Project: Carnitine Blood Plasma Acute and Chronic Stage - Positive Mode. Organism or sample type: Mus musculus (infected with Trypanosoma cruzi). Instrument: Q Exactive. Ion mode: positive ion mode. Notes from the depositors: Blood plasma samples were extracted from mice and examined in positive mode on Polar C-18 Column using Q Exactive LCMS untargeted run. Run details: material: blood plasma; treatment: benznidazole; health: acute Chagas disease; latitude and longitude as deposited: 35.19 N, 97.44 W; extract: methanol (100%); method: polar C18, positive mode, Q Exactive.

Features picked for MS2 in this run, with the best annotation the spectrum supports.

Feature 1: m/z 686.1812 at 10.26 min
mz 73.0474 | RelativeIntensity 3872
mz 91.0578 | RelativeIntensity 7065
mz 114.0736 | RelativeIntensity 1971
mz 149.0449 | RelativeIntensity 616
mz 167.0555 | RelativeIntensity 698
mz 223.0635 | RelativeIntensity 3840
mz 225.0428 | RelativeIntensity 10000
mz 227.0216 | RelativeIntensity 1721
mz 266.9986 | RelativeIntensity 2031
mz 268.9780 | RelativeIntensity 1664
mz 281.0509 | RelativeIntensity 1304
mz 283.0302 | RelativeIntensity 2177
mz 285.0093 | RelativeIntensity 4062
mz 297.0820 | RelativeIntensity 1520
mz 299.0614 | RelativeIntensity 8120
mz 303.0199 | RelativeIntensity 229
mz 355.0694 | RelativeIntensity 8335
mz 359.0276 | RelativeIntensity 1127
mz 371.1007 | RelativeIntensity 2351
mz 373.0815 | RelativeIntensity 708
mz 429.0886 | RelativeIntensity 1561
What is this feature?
No confident match or formula.

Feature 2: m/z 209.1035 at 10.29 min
mz 70.0657 | RelativeIntensity 3030 | annotation C4H8N+
mz 79.0549 | RelativeIntensity 1525 | annotation C6H7+
mz 83.0608 | RelativeIntensity 1744 | annotation C4H7N2+
mz 95.0608 | RelativeIntensity 1771 | annotation C5H7N2+
mz 97.0765 | RelativeIntensity 2380 | annotation C5H9N2+
mz 98.0604 | RelativeIntensity 1597 | annotation C5H8NO+
mz 98.0716 | RelativeIntensity 1986 | annotation C4H8N3+
mz 109.0764 | RelativeIntensity 1578 | annotation C6H9N2+
mz 110.0717 | RelativeIntensity 2551 | annotation C5H8N3+ (C4H5NO2 lost)
mz 111.0555 | RelativeIntensity 2573 | annotation C5H7N2O+ (C4H6N2O lost)
mz 111.0922 | RelativeIntensity 1727 | annotation C6H11N2+ (C3H2N2O2 lost)
mz 117.9598 | RelativeIntensity 1729
mz 122.0715 | RelativeIntensity 5103 | annotation C6H8N3+ (C3H5NO2 lost)
mz 123.0794 | RelativeIntensity 2788 | annotation C6H9N3+•
mz 124.0869 | RelativeIntensity 1827 | annotation C6H10N3+ (C3H3NO2 lost)
mz 138.1024 | RelativeIntensity 1599 | annotation C7H12N3+ (C2HNO2 lost)
mz 150.0659 | RelativeIntensity 1639 | annotation C7H8N3O+ (C2H5NO lost)
mz 150.1026 | RelativeIntensity 1940 | annotation C8H12N3+ (CHNO2 lost)
mz 163.0979 | RelativeIntensity 10000 | annotation C8H11N4+ (CH2O2 lost)
mz 164.0813 | RelativeIntensity 3149
mz 181.1084 | RelativeIntensity 1497 | annotation C8H13N4O+ (CO lost)
mz 209.1040 | RelativeIntensity 3806 | annotation precursor
Annotation?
Ion formula C9H13N4O2+; adduct and structure open. Class: Carboxylic acids and derivatives.
Ranked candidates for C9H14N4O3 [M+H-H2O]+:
  0.22 Carnosine, NCCC(=O)NC(Cc1cnc[nH]1)C(=O)O
  0.78 not listed

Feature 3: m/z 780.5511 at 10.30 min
mz 55.0550 | RelativeIntensity 448 | annotation C4H7+
mz 56.0502 | RelativeIntensity 484 | annotation C3H6N+
mz 57.0707 | RelativeIntensity 2104 | annotation C4H9+
mz 67.0549 | RelativeIntensity 2661 | annotation C5H7+
mz 69.0705 | RelativeIntensity 453 | annotation C5H9+
mz 71.0736 | RelativeIntensity 1823
mz 71.0862 | RelativeIntensity 885 | annotation C5H11+
mz 79.0548 | RelativeIntensity 416 | annotation C6H7+
mz 81.0706 | RelativeIntensity 2161 | annotation C6H9+
mz 83.0859 | RelativeIntensity 438 | annotation C6H11+
mz 85.1018 | RelativeIntensity 379
mz 86.0969 | RelativeIntensity 8101 | annotation C5H12N+
mz 93.0704 | RelativeIntensity 559 | annotation C7H9+
mz 95.0858 | RelativeIntensity 2056 | annotation C7H11+
mz 109.1015 | RelativeIntensity 509 | annotation C8H13+
mz 121.1016 | RelativeIntensity 453 | annotation C9H13+
mz 146.9819 | RelativeIntensity 10000 | annotation C2H5NaO4P+
mz 184.0736 | RelativeIntensity 1306
mz 575.4976 | RelativeIntensity 321
mz 597.4848 | RelativeIntensity 4592
mz 721.4803 | RelativeIntensity 2659 | annotation C39H71NaO8P+ (C3H9N lost)
mz 780.5495 | RelativeIntensity 2761 | annotation precursor
Annotation?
Likely formula C42H80NO8P ([M+Na]+, ion C42H80NNaO8P+). Class: Glycerophospholipids.

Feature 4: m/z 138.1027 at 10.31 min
mz 54.0345 | RelativeIntensity 183 | annotation C3H4N+ (C4H8N2 lost)
mz 56.0502 | RelativeIntensity 3547 | annotation C3H6N+ (C4H6N2 lost)
mz 58.0659 | RelativeIntensity 289 | annotation C3H8N+ (C4H4N2 lost)
mz 68.0501 | RelativeIntensity 595 | annotation C4H6N+ (C3H6N2 lost)
mz 69.0454 | RelativeIntensity 526 | annotation C3H5N2+ (C4H7N lost)
mz 70.0657 | RelativeIntensity 898 | annotation C4H8N+ (C3H4N2 lost)
mz 80.0500 | RelativeIntensity 757 | annotation C5H6N+ (C2H6N2 lost)
mz 81.0453 | RelativeIntensity 310 | annotation C4H5N2+ (C3H7N lost)
mz 82.0657 | RelativeIntensity 316 | annotation C5H8N+ (C2H4N2 lost)
mz 83.0608 | RelativeIntensity 645 | annotation C4H7N2+ (C3H5N lost)
mz 94.0656 | RelativeIntensity 553 | annotation C6H8N+ (CH4N2 lost)
mz 95.0608 | RelativeIntensity 1021 | annotation C5H7N2+ (C2H5N lost)
mz 96.0561 | RelativeIntensity 648 | annotation C4H6N3+ (C3H6 lost)
mz 96.0811 | RelativeIntensity 377 | annotation C6H10N+ (CH2N2 lost)
mz 97.0401 | RelativeIntensity 506
mz 97.0764 | RelativeIntensity 2452 | annotation C5H9N2+ (C2H3N lost)
mz 98.0843 | RelativeIntensity 186
mz 110.0717 | RelativeIntensity 392 | annotation C5H8N3+ (C2H4 lost)
mz 111.0558 | RelativeIntensity 255
mz 111.0919 | RelativeIntensity 528 | annotation C6H11N2+ (HCN lost)
mz 121.0762 | RelativeIntensity 1915 | annotation C7H9N2+ (NH3 lost)
mz 138.1026 | RelativeIntensity 10000 | annotation precursor
What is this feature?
Ion formula C7H12N3+; adduct and structure open.

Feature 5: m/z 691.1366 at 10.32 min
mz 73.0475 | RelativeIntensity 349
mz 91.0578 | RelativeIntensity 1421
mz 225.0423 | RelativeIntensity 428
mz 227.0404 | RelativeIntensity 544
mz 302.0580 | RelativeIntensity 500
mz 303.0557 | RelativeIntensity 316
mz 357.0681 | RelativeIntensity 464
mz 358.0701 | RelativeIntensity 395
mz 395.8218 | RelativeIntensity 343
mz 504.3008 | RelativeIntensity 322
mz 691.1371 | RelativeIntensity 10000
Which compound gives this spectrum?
Unknown.

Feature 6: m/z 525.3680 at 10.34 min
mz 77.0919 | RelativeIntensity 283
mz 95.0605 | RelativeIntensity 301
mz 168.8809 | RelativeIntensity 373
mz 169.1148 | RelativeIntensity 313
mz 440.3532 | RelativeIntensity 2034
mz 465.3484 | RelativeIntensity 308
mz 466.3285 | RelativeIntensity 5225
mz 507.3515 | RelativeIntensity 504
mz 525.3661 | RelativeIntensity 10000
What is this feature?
Unassigned.

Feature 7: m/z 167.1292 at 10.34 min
mz 56.0502 | RelativeIntensity 429 | annotation C3H6N+
mz 59.0611 | RelativeIntensity 580 | annotation C2H7N2+
mz 68.0501 | RelativeIntensity 429 | annotation C4H6N+ (C4H9N3 lost)
mz 70.0657 | RelativeIntensity 418 | annotation C4H8N+ (C4H7N3 lost)
mz 82.0656 | RelativeIntensity 490 | annotation C5H8N+ (C3H7N3 lost)
mz 83.0609 | RelativeIntensity 432 | annotation C4H7N2+ (C4H8N2 lost)
mz 84.0813 | RelativeIntensity 305
mz 85.0765 | RelativeIntensity 463 | annotation C4H9N2+ (C4H6N2 lost)
mz 97.0765 | RelativeIntensity 315
mz 98.0716 | RelativeIntensity 327
mz 109.0763 | RelativeIntensity 1803 | annotation C6H9N2+ (C2H6N2 lost)
mz 110.0718 | RelativeIntensity 366
mz 110.0840 | RelativeIntensity 573
mz 111.0919 | RelativeIntensity 479 | annotation C6H11N2+ (C2H4N2 lost)
mz 112.0872 | RelativeIntensity 403 | annotation C5H10N3+ (C3H5N lost)
mz 123.0918 | RelativeIntensity 281
mz 124.0871 | RelativeIntensity 790 | annotation C6H10N3+ (C2H5N lost)
mz 125.0823 | RelativeIntensity 10000 | annotation C5H9N4+ (C3H6 lost)
mz 125.1066 | RelativeIntensity 259
mz 126.1027 | RelativeIntensity 531 | annotation C6H12N3+ (C2H3N lost)
mz 150.1026 | RelativeIntensity 2004 | annotation C8H12N3+ (NH3 lost)
mz 167.1290 | RelativeIntensity 2330 | annotation precursor
Annotation?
Likely formula C8H14N4 ([M+H]+, ion C8H15N4+).

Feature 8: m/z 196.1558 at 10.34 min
mz 55.0550 | RelativeIntensity 1315 | annotation C4H7+
mz 59.0611 | RelativeIntensity 1259 | annotation C2H7N2+
mz 70.0658 | RelativeIntensity 4128 | annotation C4H8N+
mz 72.0814 | RelativeIntensity 3770 | annotation C4H10N+
mz 83.0609 | RelativeIntensity 1501 | annotation C4H7N2+
mz 85.0766 | RelativeIntensity 4065 | annotation C4H9N2+
mz 87.0922 | RelativeIntensity 1357 | annotation C4H11N2+
mz 97.0764 | RelativeIntensity 3279 | annotation C5H9N2+ (C4H9N3 lost)
mz 109.0765 | RelativeIntensity 1538 | annotation C6H9N2+ (C3H9N3 lost)
mz 110.0716 | RelativeIntensity 1368 | annotation C5H8N3+ (C4H10N2 lost)
mz 111.0920 | RelativeIntensity 3362 | annotation C6H11N2+ (C3H7N3 lost)
mz 112.0873 | RelativeIntensity 10000 | annotation C5H10N3+ (C4H8N2 lost)
mz 113.1078 | RelativeIntensity 2976 | annotation C6H13N2+ (C3H5N3 lost)
mz 114.1029 | RelativeIntensity 4971 | annotation C5H12N3+ (C4H6N2 lost)
mz 136.0869 | RelativeIntensity 1929 | annotation C7H10N3+ (C2H8N2 lost)
mz 137.1074 | RelativeIntensity 1454 | annotation C8H13N2+ (CH5N3 lost)
mz 138.1025 | RelativeIntensity 7686 | annotation C7H12N3+ (C2H6N2 lost)
mz 150.1025 | RelativeIntensity 1366 | annotation C8H12N3+ (CH6N2 lost)
mz 153.1132 | RelativeIntensity 2544 | annotation C7H13N4+ (C2H5N lost)
mz 155.1290 | RelativeIntensity 2463 | annotation C7H15N4+ (C2H3N lost)
mz 179.1291 | RelativeIntensity 7178 | annotation C9H15N4+ (NH3 lost)
mz 196.1553 | RelativeIntensity 7241 | annotation precursor
Which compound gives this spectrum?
Ion formula C9H18N5+; adduct and structure open.

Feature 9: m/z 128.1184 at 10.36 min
mz 58.0659 | RelativeIntensity 329
mz 59.0611 | RelativeIntensity 400 | annotation C2H7N2+ (C4H7N lost)
mz 70.0658 | RelativeIntensity 4368 | annotation C4H8N+ (C2H6N2 lost)
mz 82.0656 | RelativeIntensity 457 | annotation C5H8N+ (CH6N2 lost)
mz 84.0813 | RelativeIntensity 382
mz 85.0766 | RelativeIntensity 768 | annotation C4H9N2+ (C2H5N lost)
mz 86.0606 | RelativeIntensity 276
mz 111.0920 | RelativeIntensity 10000 | annotation C6H11N2+ (NH3 lost)
mz 128.1183 | RelativeIntensity 1655 | annotation precursor
What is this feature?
Ion formula C6H14N3+; adduct and structure open.
Ranked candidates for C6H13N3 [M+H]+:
  0.12 (2-methyl-1,4,5,6-tetrahydropyrimidin-6-yl)methanamine, CC1=NCCC(CN)N1
  0.06 3-(3-aminopropylamino)propanenitrile, N#CCCNCCCN
  0.82 not listed

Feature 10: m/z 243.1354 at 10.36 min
mz 67.0550 | RelativeIntensity 1730 | annotation C5H7+
mz 69.9112 | RelativeIntensity 1622
mz 79.0548 | RelativeIntensity 1322 | annotation C6H7+
mz 81.0705 | RelativeIntensity 2302 | annotation C6H9+
mz 93.0702 | RelativeIntensity 1859 | annotation C7H9+
mz 95.0859 | RelativeIntensity 3471 | annotation C7H11+
mz 105.0701 | RelativeIntensity 2052 | annotation C8H9+
mz 107.0859 | RelativeIntensity 1945 | annotation C8H11+
mz 109.1014 | RelativeIntensity 2475 | annotation C8H13+
mz 119.0857 | RelativeIntensity 1408
mz 120.0557 | RelativeIntensity 1991 | annotation C6H6N3+
mz 121.1013 | RelativeIntensity 1710
mz 133.1014 | RelativeIntensity 2468
mz 135.1167 | RelativeIntensity 2353
mz 147.1167 | RelativeIntensity 4300
mz 161.0822 | RelativeIntensity 9783 | annotation C8H9N4+ (C4H6N2 lost)
mz 161.1324 | RelativeIntensity 2632
mz 179.0929 | RelativeIntensity 1778
mz 187.1479 | RelativeIntensity 1379
mz 202.1087 | RelativeIntensity 6884 | annotation C10H12N5+ (C2H3N lost)
mz 220.1194 | RelativeIntensity 3857
mz 243.1353 | RelativeIntensity 10000 | annotation precursor
What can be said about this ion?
Ion formula C12H15N6+; adduct and structure open. This ion alone may not settle the call.

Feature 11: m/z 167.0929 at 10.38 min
mz 56.0503 | RelativeIntensity 487 | annotation C3H6N+
mz 59.0611 | RelativeIntensity 586 | annotation C2H7N2+
mz 68.0501 | RelativeIntensity 344
mz 70.0658 | RelativeIntensity 394
mz 82.0656 | RelativeIntensity 448 | annotation C5H8N+ (C2H3N3O lost)
mz 83.0609 | RelativeIntensity 508 | annotation C4H7N2+ (C3H4N2O lost)
mz 84.0812 | RelativeIntensity 316
mz 85.0766 | RelativeIntensity 380
mz 97.0765 | RelativeIntensity 368
mz 98.0717 | RelativeIntensity 302
mz 109.0764 | RelativeIntensity 1572 | annotation C6H9N2+ (CH2N2O lost)
mz 110.0720 | RelativeIntensity 337
mz 110.0841 | RelativeIntensity 551
mz 111.0919 | RelativeIntensity 508 | annotation C6H11N2+ (CN2O lost)
mz 112.0872 | RelativeIntensity 411 | annotation C5H10N3+ (C2HNO lost)
mz 123.0919 | RelativeIntensity 259
mz 124.0872 | RelativeIntensity 741 | annotation C6H10N3+ (HNCO lost)
mz 125.0824 | RelativeIntensity 10000 | annotation C5H9N4+ (C2H2O lost)
mz 125.1069 | RelativeIntensity 268
mz 126.1027 | RelativeIntensity 551
mz 150.1026 | RelativeIntensity 2166
mz 167.0923 | RelativeIntensity 1142 | annotation precursor
What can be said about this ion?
Ion formula C7H11N4O+; adduct and structure open. Class: Organonitrogen compounds.

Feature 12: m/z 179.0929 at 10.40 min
mz 56.0138 | RelativeIntensity 3372 | annotation C2H2NO+
mz 56.0502 | RelativeIntensity 512 | annotation C3H6N+
mz 68.0501 | RelativeIntensity 1299 | annotation C4H6N+
mz 69.0453 | RelativeIntensity 658 | annotation C3H5N2+
mz 83.0609 | RelativeIntensity 604 | annotation C4H7N2+ (C4H4N2O lost)
mz 95.0608 | RelativeIntensity 3516 | annotation C5H7N2+ (C3H4N2O lost)
mz 96.0560 | RelativeIntensity 638 | annotation C4H6N3+ (C4H5NO lost)
mz 97.0401 | RelativeIntensity 1893 | annotation C4H5N2O+ (C4H6N2 lost)
mz 97.0765 | RelativeIntensity 899 | annotation C5H9N2+ (C3H2N2O lost)
mz 110.0716 | RelativeIntensity 1073 | annotation C5H8N3+ (C3H3NO lost)
mz 111.0919 | RelativeIntensity 458 | annotation C6H11N2+ (C2N2O lost)
mz 120.0559 | RelativeIntensity 746 | annotation C6H6N3+ (C2H5NO lost)
mz 121.0760 | RelativeIntensity 458 | annotation C7H9N2+ (CH2N2O lost)
mz 122.0715 | RelativeIntensity 428 | annotation C6H8N3+ (C2H3NO lost)
mz 136.0869 | RelativeIntensity 800 | annotation C7H10N3+ (HNCO lost)
mz 137.0822 | RelativeIntensity 10000 | annotation C6H9N4+ (C2H2O lost)
mz 137.1073 | RelativeIntensity 432
mz 138.0664 | RelativeIntensity 518 | annotation C6H8N3O+ (C2H3N lost)
mz 138.1026 | RelativeIntensity 1087
mz 161.0824 | RelativeIntensity 487 | annotation C8H9N4+ (H2O lost)
mz 162.1024 | RelativeIntensity 994
mz 179.0929 | RelativeIntensity 3936 | annotation precursor
Which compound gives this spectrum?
Ion formula C8H11N4O+; adduct and structure open.

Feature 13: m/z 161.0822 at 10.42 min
mz 54.0346 | RelativeIntensity 186 | annotation C3H4N+
mz 66.0344 | RelativeIntensity 339
mz 67.0297 | RelativeIntensity 327
mz 68.0502 | RelativeIntensity 537
mz 79.0297 | RelativeIntensity 1232 | annotation C4H3N2+ (C4H6N2 lost)
mz 81.0453 | RelativeIntensity 300 | annotation C4H5N2+ (C4H4N2 lost)
mz 81.0705 | RelativeIntensity 360
mz 91.0547 | RelativeIntensity 562
mz 93.0452 | RelativeIntensity 1804 | annotation C5H5N2+ (C3H4N2 lost)
mz 93.0702 | RelativeIntensity 292
mz 105.0702 | RelativeIntensity 955
mz 107.0607 | RelativeIntensity 562
mz 108.0560 | RelativeIntensity 194
mz 119.0606 | RelativeIntensity 294 | annotation C7H7N2+ (CH2N2 lost)
mz 119.0858 | RelativeIntensity 813
mz 120.0558 | RelativeIntensity 6982 | annotation C6H6N3+ (C2H3N lost)
mz 121.0637 | RelativeIntensity 4092 | annotation C6H7N3+•
mz 133.1012 | RelativeIntensity 485
mz 134.0714 | RelativeIntensity 2247 | annotation C7H8N3+ (HCN lost)
mz 138.0663 | RelativeIntensity 1327
mz 144.0557 | RelativeIntensity 270
mz 161.0822 | RelativeIntensity 10000 | annotation precursor
Annotation?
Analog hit: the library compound | CCc1noc(C2CN=CNC2)n1 | [M+H-H2O]+ | delta -2.0157 | -H2. Ion formula C8H9N4+. The formula is firmer than the structure. May be an in-source fragment of 10.

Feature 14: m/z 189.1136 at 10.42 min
mz 56.0502 | RelativeIntensity 422 | annotation C3H6N+
mz 66.0345 | RelativeIntensity 3184 | annotation C4H4N+
mz 80.0501 | RelativeIntensity 404 | annotation C5H6N+
mz 81.0704 | RelativeIntensity 421 | annotation C6H9+
mz 84.0449 | RelativeIntensity 467
mz 95.0859 | RelativeIntensity 847 | annotation C7H11+ (C3H2N4 lost)
mz 105.0701 | RelativeIntensity 396 | annotation C8H9+ (C2H4N4 lost)
mz 106.9050 | RelativeIntensity 767
mz 107.0607 | RelativeIntensity 7197 | annotation C6H7N2+ (C4H6N2 lost)
mz 107.0854 | RelativeIntensity 501 | annotation C8H11+ (C2H2N4 lost)
mz 108.0685 | RelativeIntensity 789
mz 109.0763 | RelativeIntensity 625 | annotation C6H9N2+ (C4H4N2 lost)
mz 120.0556 | RelativeIntensity 496 | annotation C6H6N3+ (C4H7N lost)
mz 120.9651 | RelativeIntensity 404
mz 121.0760 | RelativeIntensity 707 | annotation C7H9N2+ (C3H4N2 lost)
mz 133.1013 | RelativeIntensity 477
mz 134.0711 | RelativeIntensity 513 | annotation C7H8N3+ (C3H5N lost)
mz 148.0869 | RelativeIntensity 9058 | annotation C8H10N3+ (C2H3N lost)
mz 149.0945 | RelativeIntensity 982 | annotation C8H11N3+•
mz 162.1028 | RelativeIntensity 708 | annotation C9H12N3+ (HCN lost)
mz 172.0866 | RelativeIntensity 884 | annotation C10H10N3+ (NH3 lost)
mz 189.1135 | RelativeIntensity 10000 | annotation precursor
Annotation?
Ion formula C10H13N4+; adduct and structure open.

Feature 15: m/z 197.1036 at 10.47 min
mz 56.0503 | RelativeIntensity 1655 | annotation C3H6N+
mz 59.0611 | RelativeIntensity 1307 | annotation C2H7N2+
mz 69.0454 | RelativeIntensity 1592 | annotation C3H5N2+
mz 70.0657 | RelativeIntensity 1644 | annotation C4H8N+
mz 71.0611 | RelativeIntensity 1409 | annotation C3H7N2+
mz 81.0705 | RelativeIntensity 1499 | annotation C6H9+
mz 83.0609 | RelativeIntensity 1279 | annotation C4H7N2+
mz 87.0559 | RelativeIntensity 1195 | annotation C3H7N2O+
mz 95.0608 | RelativeIntensity 1626 | annotation C5H7N2+
mz 95.0859 | RelativeIntensity 1597
mz 96.0560 | RelativeIntensity 1653 | annotation C4H6N3+
mz 97.0764 | RelativeIntensity 1371 | annotation C5H9N2+
mz 110.0715 | RelativeIntensity 7251 | annotation C5H8N3+ (C3H5NO2 lost)
mz 111.0917 | RelativeIntensity 2234 | annotation C6H11N2+ (C2H2N2O2 lost)
mz 112.0873 | RelativeIntensity 1465 | annotation C5H10N3+ (C3H3NO2 lost)
mz 113.0824 | RelativeIntensity 10000 | annotation C4H9N4+ (C4H4O2 lost)
mz 137.0822 | RelativeIntensity 5967 | annotation C6H9N4+ (C2H4O2 lost)
mz 138.1028 | RelativeIntensity 1140 | annotation C7H12N3+ (CHNO2 lost)
mz 151.0979 | RelativeIntensity 5996 | annotation C7H11N4+ (CH2O2 lost)
mz 155.0927 | RelativeIntensity 7104 | annotation C6H11N4O+ (C2H2O lost)
mz 179.0929 | RelativeIntensity 5957 | annotation C8H11N4O+ (H2O lost)
mz 197.1039 | RelativeIntensity 4006 | annotation precursor
What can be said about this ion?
Ion formula probably C8H13N4O2+.

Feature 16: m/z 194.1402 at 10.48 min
mz 56.0501 | RelativeIntensity 1444 | annotation C3H6N+
mz 58.0659 | RelativeIntensity 1689 | annotation C3H8N+
mz 59.0611 | RelativeIntensity 2151 | annotation C2H7N2+
mz 68.0501 | RelativeIntensity 1544 | annotation C4H6N+
mz 70.0657 | RelativeIntensity 2048 | annotation C4H8N+
mz 83.0609 | RelativeIntensity 2744 | annotation C4H7N2+
mz 85.0765 | RelativeIntensity 1775 | annotation C4H9N2+
mz 95.0607 | RelativeIntensity 3091 | annotation C5H7N2+ (C4H9N3 lost)
mz 98.0716 | RelativeIntensity 1439 | annotation C4H8N3+ (C5H8N2 lost)
mz 109.0763 | RelativeIntensity 2251 | annotation C6H9N2+ (C3H7N3 lost)
mz 110.0716 | RelativeIntensity 4128 | annotation C5H8N3+ (C4H8N2 lost)
mz 111.0919 | RelativeIntensity 4255 | annotation C6H11N2+ (C3H5N3 lost)
mz 112.0872 | RelativeIntensity 5957 | annotation C5H10N3+ (C4H6N2 lost)
mz 124.0870 | RelativeIntensity 1342 | annotation C6H10N3+ (C3H6N2 lost)
mz 135.0443 | RelativeIntensity 3835
mz 136.0870 | RelativeIntensity 8945 | annotation C7H10N3+ (C2H6N2 lost)
mz 150.1026 | RelativeIntensity 1237 | annotation C8H12N3+ (CH4N2 lost)
mz 151.0975 | RelativeIntensity 3123 | annotation C7H11N4+ (C2H5N lost)
mz 152.1178 | RelativeIntensity 1707 | annotation C8H14N3+ (CH2N2 lost)
mz 153.1135 | RelativeIntensity 4700 | annotation C7H13N4+ (C2H3N lost)
mz 177.1133 | RelativeIntensity 5527
mz 194.1402 | RelativeIntensity 10000 | annotation precursor
Identity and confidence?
Ion formula C9H16N5+; adduct and structure open.

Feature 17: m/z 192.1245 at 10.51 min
mz 59.0611 | RelativeIntensity 898 | annotation C2H7N2+
mz 68.0501 | RelativeIntensity 1133 | annotation C4H6N+
mz 81.0452 | RelativeIntensity 890 | annotation C4H5N2+
mz 83.0609 | RelativeIntensity 1125 | annotation C4H7N2+
mz 95.0607 | RelativeIntensity 690 | annotation C5H7N2+ (C4H7N3 lost)
mz 97.0762 | RelativeIntensity 668 | annotation C5H9N2+ (C4H5N3 lost)
mz 107.0607 | RelativeIntensity 736 | annotation C6H7N2+ (C3H7N3 lost)
mz 108.0559 | RelativeIntensity 800 | annotation C5H6N3+ (C4H8N2 lost)
mz 109.0763 | RelativeIntensity 2109 | annotation C6H9N2+ (C3H5N3 lost)
mz 110.0715 | RelativeIntensity 5205 | annotation C5H8N3+ (C4H6N2 lost)
mz 111.0793 | RelativeIntensity 1853
mz 112.0871 | RelativeIntensity 2190 | annotation C5H10N3+ (C4H4N2 lost)
mz 124.0871 | RelativeIntensity 1494 | annotation C6H10N3+ (C3H4N2 lost)
mz 133.0760 | RelativeIntensity 1062 | annotation C8H9N2+ (CH5N3 lost)
mz 134.0714 | RelativeIntensity 2083 | annotation C7H8N3+ (C2H6N2 lost)
mz 136.0872 | RelativeIntensity 681 | annotation C7H10N3+ (C2H4N2 lost)
mz 149.0820 | RelativeIntensity 1554 | annotation C7H9N4+ (C2H5N lost)
mz 150.1023 | RelativeIntensity 2178 | annotation C8H12N3+ (CH2N2 lost)
mz 151.0978 | RelativeIntensity 3901 | annotation C7H11N4+ (C2H3N lost)
mz 152.1050 | RelativeIntensity 844
mz 175.0977 | RelativeIntensity 2815 | annotation C9H11N4+ (NH3 lost)
mz 192.1243 | RelativeIntensity 10000 | annotation precursor
Best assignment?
Ion formula C9H14N5+; adduct and structure open.

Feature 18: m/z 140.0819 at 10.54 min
mz 56.0502 | RelativeIntensity 581 | annotation C3H6N+ (C3H4N2O lost)
mz 57.0455 | RelativeIntensity 922 | annotation C2H5N2+ (C4H5NO lost)
mz 57.9355 | RelativeIntensity 315
mz 58.0295 | RelativeIntensity 2262 | annotation C2H4NO+ (C4H6N2 lost)
mz 58.0658 | RelativeIntensity 388
mz 59.0611 | RelativeIntensity 351
mz 68.0500 | RelativeIntensity 310
mz 70.0657 | RelativeIntensity 368
mz 71.0610 | RelativeIntensity 627 | annotation C3H7N2+ (C3H3NO lost)
mz 74.0970 | RelativeIntensity 709
mz 81.0453 | RelativeIntensity 328
mz 82.0656 | RelativeIntensity 508 | annotation C5H8N+ (CH2N2O lost)
mz 95.0608 | RelativeIntensity 578 | annotation C5H7N2+ (CH3NO lost)
mz 97.0764 | RelativeIntensity 594 | annotation C5H9N2+ (HNCO lost)
mz 98.0717 | RelativeIntensity 10000 | annotation C4H8N3+ (C2H2O lost)
mz 98.0967 | RelativeIntensity 252
mz 99.0557 | RelativeIntensity 2111 | annotation C4H7N2O+ (C2H3N lost)
mz 99.0920 | RelativeIntensity 646
mz 116.9720 | RelativeIntensity 1034
mz 122.0714 | RelativeIntensity 5059 | annotation C6H8N3+ (H2O lost)
mz 123.0918 | RelativeIntensity 676
mz 140.0818 | RelativeIntensity 4890 | annotation precursor
Identity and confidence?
Ion formula C6H10N3O+; adduct and structure open.

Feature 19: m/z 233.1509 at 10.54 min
mz 56.0501 | RelativeIntensity 1294 | annotation C3H6N+
mz 59.0610 | RelativeIntensity 1344 | annotation C2H7N2+
mz 95.0608 | RelativeIntensity 2280 | annotation C5H7N2+
mz 97.0764 | RelativeIntensity 1342 | annotation C5H9N2+
mz 109.0763 | RelativeIntensity 1730 | annotation C6H9N2+
mz 110.0716 | RelativeIntensity 3560 | annotation C5H8N3+
mz 112.0870 | RelativeIntensity 2499 | annotation C5H10N3+
mz 122.0717 | RelativeIntensity 1672 | annotation C6H8N3+
mz 124.0868 | RelativeIntensity 2017 | annotation C6H10N3+
mz 134.0712 | RelativeIntensity 1481 | annotation C7H8N3+ (C4H9N3 lost)
mz 136.0869 | RelativeIntensity 2014 | annotation C7H10N3+ (C4H7N3 lost)
mz 139.0979 | RelativeIntensity 1119 | annotation C6H11N4+ (C5H6N2 lost)
mz 148.0871 | RelativeIntensity 1667 | annotation C8H10N3+ (C3H7N3 lost)
mz 149.0818 | RelativeIntensity 1558 | annotation C7H9N4+ (C4H8N2 lost)
mz 150.1024 | RelativeIntensity 1719 | annotation C8H12N3+ (C3H5N3 lost)
mz 151.0976 | RelativeIntensity 4082 | annotation C7H11N4+ (C4H6N2 lost)
mz 163.0975 | RelativeIntensity 1065 | annotation C8H11N4+ (C3H6N2 lost)
mz 175.0982 | RelativeIntensity 2651 | annotation C9H11N4+ (C2H6N2 lost)
mz 190.1089 | RelativeIntensity 1401 | annotation C9H12N5+ (C2H5N lost)
mz 192.1243 | RelativeIntensity 1893 | annotation C9H14N5+ (C2H3N lost)
mz 216.1252 | RelativeIntensity 1951 | annotation C11H14N5+ (NH3 lost)
mz 233.1512 | RelativeIntensity 10000 | annotation precursor
Annotation?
Ion formula C11H17N6+; adduct and structure open. This ion alone may not settle the call.

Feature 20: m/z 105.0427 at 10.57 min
mz 54.0346 | RelativeIntensity 302
mz 55.0186 | RelativeIntensity 3364
mz 64.0189 | RelativeIntensity 10000 | annotation C4H2N+ (C2H3N lost)
mz 78.0344 | RelativeIntensity 225
mz 79.0551 | RelativeIntensity 210
mz 96.0449 | RelativeIntensity 228
mz 103.0545 | RelativeIntensity 245
mz 105.0451 | RelativeIntensity 6318 | annotation precursor
What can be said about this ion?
Ion formula C6H5N2+; adduct and structure open.

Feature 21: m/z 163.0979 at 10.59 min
mz 54.0346 | RelativeIntensity 6465 | annotation C3H4N+
mz 56.0502 | RelativeIntensity 340
mz 68.0502 | RelativeIntensity 452 | annotation C4H6N+ (C4H5N3 lost)
mz 81.0453 | RelativeIntensity 5630 | annotation C4H5N2+ (C4H6N2 lost)
mz 82.0531 | RelativeIntensity 4607
mz 83.0609 | RelativeIntensity 373 | annotation C4H7N2+ (C4H4N2 lost)
mz 95.0608 | RelativeIntensity 1908 | annotation C5H7N2+ (C3H4N2 lost)
mz 97.0765 | RelativeIntensity 397 | annotation C5H9N2+ (C3H2N2 lost)
mz 98.0717 | RelativeIntensity 251
mz 105.0451 | RelativeIntensity 294
mz 107.0607 | RelativeIntensity 224
mz 108.0561 | RelativeIntensity 210
mz 109.0763 | RelativeIntensity 237
mz 110.0717 | RelativeIntensity 208
mz 120.0557 | RelativeIntensity 388 | annotation C6H6N3+ (C2H5N lost)
mz 121.0763 | RelativeIntensity 538 | annotation C7H9N2+ (CH2N2 lost)
mz 122.0715 | RelativeIntensity 8735 | annotation C6H8N3+ (C2H3N lost)
mz 123.0792 | RelativeIntensity 3315 | annotation C6H9N3+•
mz 136.0870 | RelativeIntensity 3213 | annotation C7H10N3+ (HCN lost)
mz 140.0819 | RelativeIntensity 1476
mz 146.0711 | RelativeIntensity 555 | annotation C8H8N3+ (NH3 lost)
mz 163.0977 | RelativeIntensity 10000 | annotation precursor
Annotation?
Ion formula C8H11N4+; adduct and structure open.

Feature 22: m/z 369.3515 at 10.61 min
mz 55.0550 | RelativeIntensity 1049 | annotation C4H7+
mz 67.0549 | RelativeIntensity 2223 | annotation C5H7+
mz 69.0705 | RelativeIntensity 1829 | annotation C5H9+
mz 79.0548 | RelativeIntensity 1061 | annotation C6H7+
mz 81.0704 | RelativeIntensity 4622 | annotation C6H9+
mz 83.0860 | RelativeIntensity 1749 | annotation C6H11+
mz 91.0546 | RelativeIntensity 1063 | annotation C7H7+
mz 93.0703 | RelativeIntensity 2092 | annotation C7H9+
mz 95.0859 | RelativeIntensity 4360 | annotation C7H11+
mz 105.0702 | RelativeIntensity 2439 | annotation C8H9+
mz 107.0858 | RelativeIntensity 1976 | annotation C8H11+
mz 109.1014 | RelativeIntensity 3699 | annotation C8H13+
mz 119.0857 | RelativeIntensity 1847 | annotation C9H11+
mz 121.1013 | RelativeIntensity 1467 | annotation C9H13+
mz 123.1170 | RelativeIntensity 1300 | annotation C9H15+
mz 133.1013 | RelativeIntensity 1659 | annotation C10H13+
mz 135.1169 | RelativeIntensity 2871 | annotation C10H15+
mz 147.1168 | RelativeIntensity 4873 | annotation C11H15+
mz 149.1324 | RelativeIntensity 1322 | annotation C11H17+
mz 161.1324 | RelativeIntensity 3613 | annotation C12H17+
mz 175.1481 | RelativeIntensity 1398 | annotation C13H19+
mz 369.3511 | RelativeIntensity 10000 | annotation precursor
Which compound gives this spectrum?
Ion formula C27H45+; adduct and structure open. Class: Steroids and steroid derivatives.

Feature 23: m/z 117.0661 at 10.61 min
mz 56.0502 | RelativeIntensity 794 | annotation C3H6N+ (CH3NO2 lost)
mz 58.0295 | RelativeIntensity 659 | annotation C2H4NO+ (C2H5NO lost)
mz 58.0660 | RelativeIntensity 2195 | annotation C3H8N+ (CHNO2 lost)
mz 59.0611 | RelativeIntensity 3364 | annotation C2H7N2+ (C2H2O2 lost)
mz 60.0451 | RelativeIntensity 1965 | annotation C2H6NO+ (C2H3NO lost)
mz 69.9308 | RelativeIntensity 3154
mz 71.0609 | RelativeIntensity 750 | annotation C3H7N2+ (CH2O2 lost)
mz 71.0693 | RelativeIntensity 766
mz 72.0451 | RelativeIntensity 771 | annotation C3H6NO+ (CH3NO lost)
mz 72.0815 | RelativeIntensity 1594
mz 73.0767 | RelativeIntensity 720 | annotation C3H9N2+ (CO2 lost)
mz 75.0559 | RelativeIntensity 10000 | annotation C2H7N2O+ (C2H2O lost)
mz 76.0400 | RelativeIntensity 1462 | annotation C2H6NO2+ (C2H3N lost)
mz 76.0764 | RelativeIntensity 538
mz 78.0109 | RelativeIntensity 1326
mz 81.0455 | RelativeIntensity 565 | annotation C4H5N2+ (2 H2O lost)
mz 82.0530 | RelativeIntensity 790
mz 85.0401 | RelativeIntensity 3218 | annotation C3H5N2O+ (CH4O lost)
mz 100.0397 | RelativeIntensity 2233 | annotation C4H6NO2+ (NH3 lost)
mz 100.0763 | RelativeIntensity 1525
mz 115.0547 | RelativeIntensity 501
mz 117.0664 | RelativeIntensity 726 | annotation precursor
What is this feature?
Likely formula C4H8N2O2 ([M+H]+, ion C4H9N2O2+).
Ranked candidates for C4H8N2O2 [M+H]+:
  0.13 CC(=O)NNC(C)=O
  0.04 N-Acetylglycinamide, CC(=O)NCC(N)=O
  0.83 not listed

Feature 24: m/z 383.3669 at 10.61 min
mz 55.0550 | RelativeIntensity 1323 | annotation C4H7+
mz 57.0706 | RelativeIntensity 1434 | annotation C4H9+
mz 67.0549 | RelativeIntensity 2192 | annotation C5H7+
mz 69.0705 | RelativeIntensity 2124 | annotation C5H9+
mz 79.0549 | RelativeIntensity 1254 | annotation C6H7+
mz 81.0704 | RelativeIntensity 5386 | annotation C6H9+
mz 83.0861 | RelativeIntensity 1597 | annotation C6H11+
mz 93.0702 | RelativeIntensity 2203 | annotation C7H9+
mz 95.0860 | RelativeIntensity 4470 | annotation C7H11+
mz 97.1016 | RelativeIntensity 1246 | annotation C7H13+
mz 105.0703 | RelativeIntensity 2566 | annotation C8H9+
mz 107.0860 | RelativeIntensity 2020 | annotation C8H11+
mz 109.1015 | RelativeIntensity 3245 | annotation C8H13+
mz 119.0855 | RelativeIntensity 1874 | annotation C9H11+
mz 121.1013 | RelativeIntensity 1437 | annotation C9H13+
mz 133.1014 | RelativeIntensity 1796 | annotation C10H13+
mz 135.1170 | RelativeIntensity 2651 | annotation C10H15+
mz 147.1169 | RelativeIntensity 4495 | annotation C11H15+
mz 149.1322 | RelativeIntensity 1260 | annotation C11H17+
mz 161.1325 | RelativeIntensity 3130 | annotation C12H17+
mz 175.1485 | RelativeIntensity 1798 | annotation C13H19+
mz 383.3675 | RelativeIntensity 10000 | annotation precursor
What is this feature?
Ion formula C28H47+; adduct and structure open. Class: Steroids and steroid derivatives.
Ranked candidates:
  0.26 Campesterol, CC(C)C(C)CCC(C)C1CCC2C3CC=C4CC(O)CCC4(C)C3CCC12C as [M+H-H2O]+
  0.04 6alpha-hydroxycampestanol, CC(C)C(C)CCC(C)C1CCC2C3CC(O)C4CC(O)CCC4(C)C3CCC12C as [M+H-2H2O]+
  0.70 not listed

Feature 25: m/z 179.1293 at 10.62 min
mz 56.0139 | RelativeIntensity 3459
mz 68.0502 | RelativeIntensity 1273 | annotation C4H6N+
mz 69.0454 | RelativeIntensity 638 | annotation C3H5N2+
mz 83.0609 | RelativeIntensity 497 | annotation C4H7N2+ (C5H8N2 lost)
mz 95.0608 | RelativeIntensity 3687 | annotation C5H7N2+ (C4H8N2 lost)
mz 96.0561 | RelativeIntensity 710 | annotation C4H6N3+ (C5H9N lost)
mz 97.0401 | RelativeIntensity 1858
mz 97.0765 | RelativeIntensity 784 | annotation C5H9N2+ (C4H6N2 lost)
mz 109.0764 | RelativeIntensity 407 | annotation C6H9N2+ (C3H6N2 lost)
mz 110.0716 | RelativeIntensity 1069 | annotation C5H8N3+ (C4H7N lost)
mz 111.0919 | RelativeIntensity 447 | annotation C6H11N2+ (C3H4N2 lost)
mz 120.0559 | RelativeIntensity 854 | annotation C6H6N3+ (C3H9N lost)
mz 121.0762 | RelativeIntensity 425 | annotation C7H9N2+ (C2H6N2 lost)
mz 122.0716 | RelativeIntensity 484 | annotation C6H8N3+ (C3H7N lost)
mz 124.0870 | RelativeIntensity 474 | annotation C6H10N3+ (C3H5N lost)
mz 136.0869 | RelativeIntensity 779 | annotation C7H10N3+ (C2H5N lost)
mz 137.0823 | RelativeIntensity 10000 | annotation C6H9N4+ (C3H6 lost)
mz 138.0663 | RelativeIntensity 510
mz 138.1027 | RelativeIntensity 1010 | annotation C7H12N3+ (C2H3N lost)
mz 161.0821 | RelativeIntensity 411
mz 162.1026 | RelativeIntensity 756 | annotation C9H12N3+ (NH3 lost)
mz 179.1289 | RelativeIntensity 2406 | annotation precursor
Which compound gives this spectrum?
Ion formula C9H15N4+; adduct and structure open.
